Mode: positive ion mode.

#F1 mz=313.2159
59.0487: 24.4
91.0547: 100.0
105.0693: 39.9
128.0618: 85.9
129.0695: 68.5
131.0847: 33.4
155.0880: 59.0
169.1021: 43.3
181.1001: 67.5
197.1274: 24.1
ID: Composition C21H29O2+; not identified further. Confidence 0.93. Observed at 11.3 min.
Peak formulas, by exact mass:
169.1021 C13H13+
129.0695 C10H9+
128.0618 C10H8+•
105.0693 C8H9+
91.0547 C7H7+
59.0487 C3H7O+

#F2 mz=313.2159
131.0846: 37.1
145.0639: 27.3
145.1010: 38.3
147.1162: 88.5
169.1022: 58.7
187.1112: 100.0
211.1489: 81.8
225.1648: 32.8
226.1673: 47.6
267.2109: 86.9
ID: Composition C21H29O2+; not identified further. Confidence 0.96. Observed at 11.3 min.
Peak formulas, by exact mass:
267.2109 C20H27+ (CH2O2 lost)
225.1648 C17H21+ (C4H8O2 lost)
211.1489 C16H19+
187.1112 C13H15O+
169.1022 C13H13+
147.1162 C11H15+
145.1010 C11H13+

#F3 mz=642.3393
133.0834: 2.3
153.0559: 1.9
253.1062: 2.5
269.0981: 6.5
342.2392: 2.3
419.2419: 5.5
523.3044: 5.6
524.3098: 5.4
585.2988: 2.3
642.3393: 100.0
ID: Level 4: C32H44FN7O6 | [M+H]+. Observed at 11.9 min.
Peak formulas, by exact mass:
642.3393 precursor
585.2988 C30H40FN5O6+•
524.3098 C28H40N6O4+•
269.0981 C17H14FO2+
253.1062 C6H14FN6O4+

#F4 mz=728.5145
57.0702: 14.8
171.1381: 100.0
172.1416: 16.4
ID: C36H74NO13+; most likely C36H70O13 as [M+NH4]+. No structure assigned. Confidence 0.96. Observed at 12.0 min.
Candidates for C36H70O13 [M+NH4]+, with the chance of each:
CCCCCCCC(=O)OCCOCCOCCOCCOCCOCCOCCOCCOCCOCCOC(=O)CCCCCCC 0.45
CCCCCCCC(=O)OCCOCCOCCOCCOCCOCCOCCOCCOCCOCCOC(=O)C(CC)CCCC 0.15
CCCCC(CC)C(=O)OCCOCCOCCOCCOCCOCCOCCOCCOCCOCCOC(=O)C(CC)CCCC 0.04
something else 0.36
Peak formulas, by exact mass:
171.1381 C10H19O2+
57.0702 C4H9+

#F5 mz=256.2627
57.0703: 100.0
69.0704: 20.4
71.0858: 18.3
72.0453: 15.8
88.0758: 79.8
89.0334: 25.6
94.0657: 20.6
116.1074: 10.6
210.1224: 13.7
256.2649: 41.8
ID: C16H34NO+; most likely C16H33NO as [M+H]+. No structure assigned. Confidence 0.95. Observed at 12.2 min.
Peak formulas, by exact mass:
256.2649 precursor
116.1074 C6H14NO+
88.0758 C4H10NO+
72.0453 C3H6NO+
71.0858 C5H11+
69.0704 C5H9+
57.0703 C4H9+

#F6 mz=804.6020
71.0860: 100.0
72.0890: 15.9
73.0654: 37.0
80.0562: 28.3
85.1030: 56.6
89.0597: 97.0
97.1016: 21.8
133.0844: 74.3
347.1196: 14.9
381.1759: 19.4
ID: C40H86NO14+; most likely C40H82O14 as [M+NH4]+. No structure assigned. Likely class: Organooxygen compounds. Confidence 0.90. Observed at 12.3 min.
Candidates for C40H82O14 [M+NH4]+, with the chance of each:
CCCCCCCCCCCCCCOCCOCCOCCOCCOCCOCCOCCOCCOCCOCCOCCOCCOCCO 0.30
something else 0.70
Peak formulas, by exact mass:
381.1759 C16H29O10+
347.1196 C11H23O12+
97.1016 C7H13+
89.0597 C4H9O2+
73.0654 C4H9O+
71.0860 C5H11+

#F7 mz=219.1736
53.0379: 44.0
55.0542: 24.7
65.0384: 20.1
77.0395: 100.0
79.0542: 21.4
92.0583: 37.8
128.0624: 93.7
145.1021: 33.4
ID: Composition C15H23O+; not identified further. Confidence 0.97. Observed at 12.4 min.
Candidates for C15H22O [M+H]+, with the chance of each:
pentadeca-8,13-dien-11-yn-2-one, CC=CC#CCC=CCCCCCC(C)=O 0.10
something else 0.90
Peak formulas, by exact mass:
145.1021 C11H13+ (C4H10O lost)
79.0542 C6H7+
77.0395 C6H5+
65.0384 C5H5+
55.0542 C4H7+
53.0379 C4H5+

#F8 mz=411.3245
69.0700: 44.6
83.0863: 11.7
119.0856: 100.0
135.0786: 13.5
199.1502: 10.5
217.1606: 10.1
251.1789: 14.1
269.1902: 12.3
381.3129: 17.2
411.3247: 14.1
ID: Composition C28H43O2+; not identified further. Confidence 0.95. Observed at 12.5 min.
Candidates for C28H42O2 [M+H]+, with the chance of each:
3beta-hydroxyergosta-8,14,24(28)-trien-7-one, C=C(CCC(C)C1CC=C2C3=C(CCC21C)C1(C)CCC(O)CC1CC3=O)C(C)C 0.10
2,6-ditert-butyl-4-(3,5-ditert-butyl-4-hydroxyphenyl)phenol, CC(C)(C)c1cc(-c2cc(C(C)(C)C)c(O)c(C(C)(C)C)c2)cc(C(C)(C)C)c1O 0.10
2,4-ditert-butyl-6-(3,5-ditert-butyl-2-hydroxyphenyl)phenol, CC(C)(C)c1cc(-c2cc(C(C)(C)C)cc(C(C)(C)C)c2O)c(O)c(C(C)(C)C)c1 0.03
something else 0.77
Peak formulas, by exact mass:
411.3247 precursor
269.1902 C19H25O+
251.1789 C19H23+
119.0856 C9H11+
83.0863 C6H11+
69.0700 C5H9+

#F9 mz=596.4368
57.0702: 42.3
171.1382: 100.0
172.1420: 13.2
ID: C30H62NO10+; most likely C30H58O10 as [M+NH4]+. No structure assigned. Confidence 0.95. Observed at 12.5 min.
Candidates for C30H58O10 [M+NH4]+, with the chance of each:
CCCCC(CC)C(=O)OCCOCCOCCOCCOCCOCCOCCOC(=O)C(CC)CCCC 0.31
something else 0.69
Peak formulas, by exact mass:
171.1382 C10H19O2+
57.0702 C4H9+

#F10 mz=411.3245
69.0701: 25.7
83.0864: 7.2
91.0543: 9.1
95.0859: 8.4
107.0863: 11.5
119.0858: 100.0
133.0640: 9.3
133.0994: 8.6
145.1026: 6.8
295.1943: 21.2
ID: Composition C28H43O2+; not identified further. Confidence 0.94. Observed at 12.5 min.
Peak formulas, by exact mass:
119.0858 C9H11+
107.0863 C8H11+
95.0859 C7H11+
91.0543 C7H7+
83.0864 C6H11+
69.0701 C5H9+

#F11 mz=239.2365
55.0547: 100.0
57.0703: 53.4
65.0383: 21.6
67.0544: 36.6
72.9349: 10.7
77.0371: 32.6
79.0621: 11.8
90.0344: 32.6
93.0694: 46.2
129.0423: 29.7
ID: Composition C16H31O+; not identified further. Confidence 0.93. Observed at 12.6 min.
Peak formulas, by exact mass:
93.0694 C7H9+
67.0544 C5H7+
65.0383 C5H5+
57.0703 C4H9+
55.0547 C4H7+

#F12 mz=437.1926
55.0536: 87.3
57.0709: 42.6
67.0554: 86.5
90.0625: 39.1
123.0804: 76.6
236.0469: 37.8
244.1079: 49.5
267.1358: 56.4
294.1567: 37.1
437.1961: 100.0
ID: Composition C24H30NaO6+; not identified further. This ion alone may not settle the call. Confidence 0.93. Observed at 12.6 min.
Peak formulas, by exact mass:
437.1961 precursor
267.1358 C16H20NaO2+
244.1079 C13H17NaO3+•
236.0469 C15H8O3+•
123.0804 C8H11O+
57.0709 C4H9+
55.0536 C4H7+

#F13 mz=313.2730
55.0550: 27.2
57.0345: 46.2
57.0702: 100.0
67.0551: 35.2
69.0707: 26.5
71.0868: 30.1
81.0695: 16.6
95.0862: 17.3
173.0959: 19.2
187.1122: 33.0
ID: Composition C19H37O3+; not identified further. Confidence 0.99. Observed at 12.6 min.
Peak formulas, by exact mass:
95.0862 C7H11+
81.0695 C6H9+
69.0707 C5H9+
67.0551 C5H7+
57.0702 C4H9+
57.0345 C3H5O+
55.0550 C4H7+

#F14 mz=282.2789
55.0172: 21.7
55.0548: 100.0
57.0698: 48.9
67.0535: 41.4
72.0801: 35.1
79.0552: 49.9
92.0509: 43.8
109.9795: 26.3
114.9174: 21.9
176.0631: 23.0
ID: Composition C18H36NO+; not identified further. Confidence 0.99. Observed at 12.7 min.
Peak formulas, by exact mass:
79.0552 C6H7+
72.0801 C4H10N+
67.0535 C5H7+
57.0698 C4H9+
55.0548 C4H7+
55.0172 C3H3O+

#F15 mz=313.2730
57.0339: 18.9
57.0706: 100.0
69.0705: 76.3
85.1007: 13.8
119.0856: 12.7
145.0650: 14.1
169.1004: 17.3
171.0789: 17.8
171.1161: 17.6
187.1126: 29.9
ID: Composition C19H37O3+; not identified further. Confidence 0.99. Observed at 12.7 min.
Peak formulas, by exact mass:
119.0856 C9H11+
85.1007 C6H13+
69.0705 C5H9+
57.0706 C4H9+
57.0339 C3H5O+

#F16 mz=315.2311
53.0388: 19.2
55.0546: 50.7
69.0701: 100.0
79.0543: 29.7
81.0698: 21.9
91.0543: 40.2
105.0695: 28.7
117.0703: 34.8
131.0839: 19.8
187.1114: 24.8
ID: Composition C21H31O2+; not identified further. Confidence 0.99. Observed at 12.7 min.
Peak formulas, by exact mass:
187.1114 C13H15O+
117.0703 C9H9+
105.0695 C8H9+
91.0543 C7H7+
81.0698 C6H9+
79.0543 C6H7+
69.0701 C5H9+
55.0546 C4H7+
53.0388 C4H5+

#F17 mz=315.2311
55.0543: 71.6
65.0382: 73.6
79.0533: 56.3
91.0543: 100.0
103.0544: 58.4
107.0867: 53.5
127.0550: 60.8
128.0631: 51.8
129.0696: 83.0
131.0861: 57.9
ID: Composition C21H31O2+; not identified further. Confidence 0.98. Observed at 12.8 min.
Candidates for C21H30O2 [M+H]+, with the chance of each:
C#CC1CC2(C)C(CCC3C4CCC(O)C4(C)CCC32)CC1=O 0.11
C#CC1C(O)CCC2(C)C1CCC1C3CCC(=O)C3(C)CCC12 0.05
something else 0.84
Peak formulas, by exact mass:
131.0861 C10H11+
129.0696 C10H9+
128.0631 C10H8+•
127.0550 C10H7+
107.0867 C8H11+
103.0544 C8H7+
91.0543 C7H7+
65.0382 C5H5+
55.0543 C4H7+

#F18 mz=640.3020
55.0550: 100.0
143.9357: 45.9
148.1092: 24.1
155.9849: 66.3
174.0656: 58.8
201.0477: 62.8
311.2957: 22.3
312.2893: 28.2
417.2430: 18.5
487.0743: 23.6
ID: Unknown. Observed at 12.8 min.

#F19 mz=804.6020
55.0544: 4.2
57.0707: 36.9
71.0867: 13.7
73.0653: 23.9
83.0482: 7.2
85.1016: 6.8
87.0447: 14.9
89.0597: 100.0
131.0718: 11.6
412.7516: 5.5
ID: C40H86NO14+; most likely C40H82O14 as [M+NH4]+. No structure assigned. Likely class: Organooxygen compounds. Confidence 0.91. Observed at 12.9 min.
Candidates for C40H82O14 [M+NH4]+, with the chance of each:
CCCCCCCCCCCCCCOCCOCCOCCOCCOCCOCCOCCOCCOCCOCCOCCOCCOCCO 0.30
something else 0.70
Peak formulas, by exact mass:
89.0597 C4H9O2+
87.0447 C4H7O2+
85.1016 C6H13+
73.0653 C4H9O+
71.0867 C5H11+
57.0707 C4H9+
55.0544 C4H7+

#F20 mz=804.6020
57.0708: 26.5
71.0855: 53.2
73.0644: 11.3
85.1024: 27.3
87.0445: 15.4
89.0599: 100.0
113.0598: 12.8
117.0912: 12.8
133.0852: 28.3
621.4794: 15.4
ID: C40H86NO14+; most likely C40H82O14 as [M+NH4]+. No structure assigned. Likely class: Organooxygen compounds. Confidence 0.92. Observed at 13.0 min.
Candidates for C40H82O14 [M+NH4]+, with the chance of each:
CCCCCCCCCCCCCCOCCOCCOCCOCCOCCOCCOCCOCCOCCOCCOCCOCCOCCO 0.30
something else 0.70
Peak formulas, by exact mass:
117.0912 C6H13O2+
113.0598 C6H9O2+
89.0599 C4H9O2+
87.0445 C4H7O2+
73.0644 C4H9O+
71.0855 C5H11+
57.0708 C4H9+

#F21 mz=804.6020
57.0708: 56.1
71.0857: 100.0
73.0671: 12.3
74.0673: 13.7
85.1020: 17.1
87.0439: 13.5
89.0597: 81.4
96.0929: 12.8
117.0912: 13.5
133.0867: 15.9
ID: C40H86NO14+; most likely C40H82O14 as [M+NH4]+. No structure assigned. Likely class: Organooxygen compounds. Confidence 0.91. Observed at 13.0 min.
Candidates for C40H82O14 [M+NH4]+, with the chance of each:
CCCCCCCCCCCCCCOCCOCCOCCOCCOCCOCCOCCOCCOCCOCCOCCOCCOCCO 0.30
something else 0.70
Peak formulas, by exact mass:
133.0867 C6H13O3+
117.0912 C6H13O2+
89.0597 C4H9O2+
87.0439 C4H7O2+
85.1020 C6H13+
71.0857 C5H11+
57.0708 C4H9+

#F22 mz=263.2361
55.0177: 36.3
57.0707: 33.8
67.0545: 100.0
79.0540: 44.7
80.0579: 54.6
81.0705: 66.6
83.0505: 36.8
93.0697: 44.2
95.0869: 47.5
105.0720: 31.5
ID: Composition C18H31O+; not identified further. Confidence 0.99. Observed at 13.0 min.
Peak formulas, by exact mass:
93.0697 C7H9+
81.0705 C6H9+
79.0540 C6H7+
67.0545 C5H7+
57.0707 C4H9+
55.0177 C3H3O+

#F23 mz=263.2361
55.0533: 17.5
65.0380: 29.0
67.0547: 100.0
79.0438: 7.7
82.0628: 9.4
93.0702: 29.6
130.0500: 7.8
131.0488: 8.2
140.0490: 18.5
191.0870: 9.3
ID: Composition C18H31O+; not identified further. Confidence 0.91. Observed at 13.1 min.
Candidates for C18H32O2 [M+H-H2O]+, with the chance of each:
Chaulmoogric Acid, O=C(O)CCCCCCCCCCCCC1C=CCC1 0.30
something else 0.70
Peak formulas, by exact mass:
93.0702 C7H9+
67.0547 C5H7+
65.0380 C5H5+

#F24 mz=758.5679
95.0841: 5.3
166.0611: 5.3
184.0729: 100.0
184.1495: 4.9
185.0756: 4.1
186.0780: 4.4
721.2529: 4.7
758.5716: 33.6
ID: Lipid: PC 34:2 (C42H80NO8P, [M+H]+). Sum composition; the individual chains are not resolved. Observed at 13.8 min.
Peak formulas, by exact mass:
758.5716 precursor
184.0729 C5H15NO4P+

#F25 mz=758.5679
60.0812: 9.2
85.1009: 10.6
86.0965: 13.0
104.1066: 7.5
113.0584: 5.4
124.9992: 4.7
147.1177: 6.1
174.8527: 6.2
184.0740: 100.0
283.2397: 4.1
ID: Level 3: PC 34:2 | C42H80NO8P | [M+H]+. Observed at 13.8 min.
Peak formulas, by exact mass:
184.0740 C5H15NO4P+
147.1177 C11H15+
124.9992 C2H6O4P+
104.1066 C5H14NO+
86.0965 C5H12N+
85.1009 C6H13+
60.0812 C3H10N+

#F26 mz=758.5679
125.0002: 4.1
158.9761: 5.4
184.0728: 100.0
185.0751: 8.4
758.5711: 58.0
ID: PC 34:2, C42H80NO8P, [M+H]+; phosphatidylcholine by its class-specific fragments. Observed at 13.8 min.
Peak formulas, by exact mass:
758.5711 precursor
184.0728 C5H15NO4P+
125.0002 C2H6O4P+

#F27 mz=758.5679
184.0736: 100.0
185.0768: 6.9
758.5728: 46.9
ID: phosphatidylcholine; PC 34:2; C42H80NO8P; [M+H]+. Only the total of carbons and double bonds is known. Observed at 13.9 min.
Peak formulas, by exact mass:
758.5728 precursor
184.0736 C5H15NO4P+

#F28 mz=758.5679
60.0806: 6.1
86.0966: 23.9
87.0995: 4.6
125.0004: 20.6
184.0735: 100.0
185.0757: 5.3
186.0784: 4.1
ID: [M+H]+ of PC 34:2, C42H80NO8P (rule-based lipid annotation). Observed at 13.9 min.
Peak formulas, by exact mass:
184.0735 C5H15NO4P+
125.0004 C2H6O4P+
86.0966 C5H12N+
60.0806 C3H10N+

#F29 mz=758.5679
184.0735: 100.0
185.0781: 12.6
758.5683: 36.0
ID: Lipid: PC 34:2 (C42H80NO8P, [M+H]+). Observed at 13.9 min.
Peak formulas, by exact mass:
758.5683 precursor
184.0735 C5H15NO4P+

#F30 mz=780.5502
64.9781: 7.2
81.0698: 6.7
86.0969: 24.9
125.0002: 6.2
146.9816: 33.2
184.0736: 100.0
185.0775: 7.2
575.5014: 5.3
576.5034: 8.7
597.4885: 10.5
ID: Composition C42H80NNaO8P+; not identified further. This ion alone may not settle the call. Confidence 0.98. Observed at 13.9 min.
Peak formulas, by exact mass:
575.5014 C35H68NaO4+
146.9816 C2H5NaO4P+
86.0969 C5H12N+
81.0698 C6H9+

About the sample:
Source: Tolypocladium inflatum
Acquired on: 6545 Q-TOF LC/MS
Preparation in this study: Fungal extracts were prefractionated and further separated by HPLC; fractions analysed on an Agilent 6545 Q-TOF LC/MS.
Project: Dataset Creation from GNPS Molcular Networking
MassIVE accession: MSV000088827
